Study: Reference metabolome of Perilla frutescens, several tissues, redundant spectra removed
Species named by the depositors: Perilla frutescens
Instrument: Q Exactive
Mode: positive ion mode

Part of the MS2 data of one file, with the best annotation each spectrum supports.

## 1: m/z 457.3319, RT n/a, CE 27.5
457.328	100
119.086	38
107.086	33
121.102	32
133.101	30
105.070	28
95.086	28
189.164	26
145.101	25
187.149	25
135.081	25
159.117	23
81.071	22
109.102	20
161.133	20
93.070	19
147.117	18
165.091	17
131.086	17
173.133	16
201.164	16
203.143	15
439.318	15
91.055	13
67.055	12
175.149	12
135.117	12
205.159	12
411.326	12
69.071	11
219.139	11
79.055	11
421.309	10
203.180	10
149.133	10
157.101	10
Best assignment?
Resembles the [M+H]+ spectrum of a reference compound (CC1(C(=O)O)CCC2(C)CCC3(C)C(=C2C1)CC(=O)C1C2(C)CCC(=O)C(C)(C)C2CCC13C, m/z 469.3312); the precursor differs by -C. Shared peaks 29, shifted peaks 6. That gives C29H44O4 ([M+H]+). The scaffold is a hypothesis.
Peaks: 457.328 C29H45O4+ (precursor) | 411.326 C28H43O2+ (loss of CH2O2) | 205.159 C14H21O+ | 203.143 C14H19O+ | 189.164 C14H21+ | 187.149 C14H19+ | 175.149 C13H19+ | 173.133 C13H17+ | 161.133 C12H17+ | 159.117 C12H15+ | 157.101 C12H13+ | 149.133 C11H17+ | 147.117 C11H15+ | 145.101 C11H13+ | 135.117 C10H15+ | 135.081 C9H11O+ | 133.101 C10H13+ | 131.086 C10H11+ | 121.102 C9H13+ | 119.086 C9H11+ | 109.102 C8H13+ | 107.086 C8H11+ | 105.070 C8H9+ | 95.086 C7H11+ | 93.070 C7H9+ | 91.055 C7H7+ | 81.071 C6H9+ | 79.055 C6H7+ | 69.071 C5H9+ | 67.055 C5H7+

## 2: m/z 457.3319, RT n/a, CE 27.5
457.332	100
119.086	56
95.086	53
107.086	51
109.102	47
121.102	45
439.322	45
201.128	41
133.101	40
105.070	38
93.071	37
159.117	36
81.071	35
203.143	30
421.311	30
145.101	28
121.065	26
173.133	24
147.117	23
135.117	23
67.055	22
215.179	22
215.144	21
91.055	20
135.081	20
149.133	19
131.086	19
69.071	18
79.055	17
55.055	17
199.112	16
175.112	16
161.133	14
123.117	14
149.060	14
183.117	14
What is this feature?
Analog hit: a known compound | CC(C(O)C=CC(C)(C)O)C1CCC2(C)C3C(=O)C=C4C(CCC(O)C4(C)C)C3(C)CCC12C | [M+H]+ | delta -16.0313 | -CH4. 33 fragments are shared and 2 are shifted. That gives C29H44O4 ([M+H]+). The scaffold is a hypothesis.
Peaks: 457.332 C29H45O4+ (precursor) | 203.143 C14H19O+ | 183.117 C14H15+ | 175.112 C12H15O+ | 173.133 C13H17+ | 161.133 C12H17+ | 159.117 C12H15+ | 149.133 C11H17+ | 147.117 C11H15+ | 145.101 C11H13+ | 135.117 C10H15+ | 135.081 C9H11O+ | 133.101 C10H13+ | 131.086 C10H11+ | 123.117 C9H15+ | 121.102 C9H13+ | 121.065 C8H9O+ | 119.086 C9H11+ | 109.102 C8H13+ | 107.086 C8H11+ | 105.070 C8H9+ | 95.086 C7H11+ | 93.071 C7H9+ | 91.055 C7H7+ | 81.071 C6H9+ | 79.055 C6H7+ | 69.071 C5H9+ | 67.055 C5H7+ | 55.055 C4H7+

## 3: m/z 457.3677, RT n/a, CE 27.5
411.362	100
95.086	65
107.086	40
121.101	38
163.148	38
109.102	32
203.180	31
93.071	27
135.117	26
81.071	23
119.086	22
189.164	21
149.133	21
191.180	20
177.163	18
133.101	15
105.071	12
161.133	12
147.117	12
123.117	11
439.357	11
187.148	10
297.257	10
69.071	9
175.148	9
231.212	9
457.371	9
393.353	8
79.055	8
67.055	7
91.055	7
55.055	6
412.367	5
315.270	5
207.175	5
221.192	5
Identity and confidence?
Likely formula C30H48O3 ([M+H]+, ion C30H49O3+). Likely class: Prenol lipids. Estimated probability 0.96.
Peaks: 457.371 C30H49O3+ (precursor) | 411.362 C29H47O+ (loss of CH2O2) | 393.353 C29H45+ (loss of CH2O2 + H2O) | 315.270 C22H35O+ | 231.212 C17H27+ | 207.175 C14H23O+ | 203.180 C15H23+ | 191.180 C14H23+ | 189.164 C14H21+ | 187.148 C14H19+ | 175.148 C13H19+ | 163.148 C12H19+ | 161.133 C12H17+ | 149.133 C11H17+ | 147.117 C11H15+ | 135.117 C10H15+ | 133.101 C10H13+ | 123.117 C9H15+ | 121.101 C9H13+ | 119.086 C9H11+ | 109.102 C8H13+ | 107.086 C8H11+ | 105.071 C8H9+ | 95.086 C7H11+ | 93.071 C7H9+ | 91.055 C7H7+ | 81.071 C6H9+ | 79.055 C6H7+ | 69.071 C5H9+ | 67.055 C5H7+ | 55.055 C4H7+
Possible structures for C30H48O3 [M+H]+ (probability): Oleanolic acid, CC1(C)CCC2(C(=O)O)CCC3(C)C(=CCC4C5(C)CCC(O)C(C)(C)C5CCC43C)C2C1 0.30 | Ursolic acid, CC1CCC2(C(=O)O)CCC3(C)C(=CCC4C5(C)CCC(O)C(C)(C)C5CCC43C)C2C1C 0.15 | CC(C)=C1CCC2(C(=O)O)CCC3(C)C(CCC4C5(C)CCC(O)C(C)(C)C5CCC43C)C12 0.08 | 28-oxoallobetulin, CC1(C)CCC23CCC4(C)C(CCC5C6(C)CCC(O)C(C)(C)C6CCC54C)C2C1OC3=O 0.04 | Maprounic acid, CC1(C)CCC2(C(=O)O)CC=C3C(C)(CCC4C3(C)CCC3C(C)(C)C(O)CCC43C)C2C1 0.03 | none of these 0.40

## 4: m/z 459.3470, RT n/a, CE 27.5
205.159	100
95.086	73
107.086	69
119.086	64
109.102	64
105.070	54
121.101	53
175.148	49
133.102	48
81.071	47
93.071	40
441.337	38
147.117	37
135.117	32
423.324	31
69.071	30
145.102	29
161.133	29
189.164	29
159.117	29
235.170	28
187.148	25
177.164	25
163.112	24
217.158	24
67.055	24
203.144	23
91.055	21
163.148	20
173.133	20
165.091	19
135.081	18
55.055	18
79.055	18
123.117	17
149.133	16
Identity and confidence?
Likely formula C29H46O4 ([M+H]+, ion C29H47O4+). Estimated probability 0.79.
Peaks: 441.337 C29H45O3+ (loss of H2O) | 235.170 C15H23O2+ | 205.159 C14H21O+ | 203.144 C14H19O+ | 189.164 C14H21+ | 187.148 C14H19+ | 177.164 C13H21+ | 175.148 C13H19+ | 173.133 C13H17+ | 165.091 C10H13O2+ | 163.148 C12H19+ | 163.112 C11H15O+ | 161.133 C12H17+ | 159.117 C12H15+ | 149.133 C11H17+ | 147.117 C11H15+ | 145.102 C11H13+ | 135.117 C10H15+ | 135.081 C9H11O+ | 133.102 C10H13+ | 123.117 C9H15+ | 121.101 C9H13+ | 119.086 C9H11+ | 109.102 C8H13+ | 107.086 C8H11+ | 105.070 C8H9+ | 95.086 C7H11+ | 93.071 C7H9+ | 91.055 C7H7+ | 81.071 C6H9+ | 79.055 C6H7+ | 69.071 C5H9+ | 67.055 C5H7+ | 55.055 C4H7+

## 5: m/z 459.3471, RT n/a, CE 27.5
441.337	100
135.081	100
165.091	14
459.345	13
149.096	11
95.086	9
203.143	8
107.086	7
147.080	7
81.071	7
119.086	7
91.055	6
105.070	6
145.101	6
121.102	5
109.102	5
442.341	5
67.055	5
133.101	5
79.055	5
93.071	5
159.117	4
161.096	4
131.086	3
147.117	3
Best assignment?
The ion is C29H47O4+. Estimated probability 0.95.
Peaks: 459.345 C29H47O4+ (precursor) | 441.337 C29H45O3+ (loss of H2O) | 203.143 C14H19O+ | 165.091 C10H13O2+ | 161.096 C11H13O+ | 159.117 C12H15+ | 149.096 C10H13O+ | 147.080 C10H11O+ | 145.101 C11H13+ | 135.081 C9H11O+ | 133.101 C10H13+ | 121.102 C9H13+ | 119.086 C9H11+ | 109.102 C8H13+ | 107.086 C8H11+ | 105.070 C8H9+ | 95.086 C7H11+ | 93.071 C7H9+ | 91.055 C7H7+ | 81.071 C6H9+ | 79.055 C6H7+ | 67.055 C5H7+
Possible structures for C29H46O4 [M+H]+ (probability): CC1(C)CCC23C=CC4(OO2)C(C)(CCC2C5(C)CC(O)C(O)C(C)(C)C5CCC24C)C3C1 0.07 | CC(=O)C(C)CCC1=CC2=CCC3C4(C)CC(O)C(O)C(C)(CO)C4CCC3(C)C2(C)CC1 0.03 | none of these 0.90
